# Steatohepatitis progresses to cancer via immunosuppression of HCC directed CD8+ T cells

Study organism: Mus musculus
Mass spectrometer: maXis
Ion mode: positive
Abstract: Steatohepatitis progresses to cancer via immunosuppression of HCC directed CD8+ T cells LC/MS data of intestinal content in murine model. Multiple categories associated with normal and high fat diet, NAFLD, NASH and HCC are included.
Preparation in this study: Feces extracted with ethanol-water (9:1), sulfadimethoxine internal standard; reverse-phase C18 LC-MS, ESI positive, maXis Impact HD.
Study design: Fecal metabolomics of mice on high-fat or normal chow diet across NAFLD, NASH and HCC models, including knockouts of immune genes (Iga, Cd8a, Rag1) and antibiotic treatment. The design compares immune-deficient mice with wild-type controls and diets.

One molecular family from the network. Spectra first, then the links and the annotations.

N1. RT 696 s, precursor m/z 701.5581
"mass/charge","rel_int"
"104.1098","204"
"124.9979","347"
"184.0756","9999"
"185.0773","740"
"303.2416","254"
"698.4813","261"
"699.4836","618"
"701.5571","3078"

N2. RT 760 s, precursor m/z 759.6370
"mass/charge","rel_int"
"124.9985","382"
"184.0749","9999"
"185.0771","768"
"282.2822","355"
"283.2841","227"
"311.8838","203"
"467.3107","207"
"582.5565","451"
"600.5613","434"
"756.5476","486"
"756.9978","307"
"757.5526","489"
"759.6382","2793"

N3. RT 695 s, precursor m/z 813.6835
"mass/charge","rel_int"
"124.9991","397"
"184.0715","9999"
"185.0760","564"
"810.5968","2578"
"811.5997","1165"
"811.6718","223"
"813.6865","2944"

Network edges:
N1 to N3: +112.1254, +C8H16
N2 to N3: +54.0464, +C4H6

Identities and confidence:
N3: SM 42:2;O2, C47H93N2O6P, [M+H]+; sphingomyelin by its class-specific fragments.
N1: Lipid SM 34:2;O2 (C39H77N2O6P, [M+H]+); chains and positions are not fixed.
N2: Fragments are those of a sphingomyelin. Mass fits SM 38:1;O2, C43H87N2O6P, as [M+H]+.
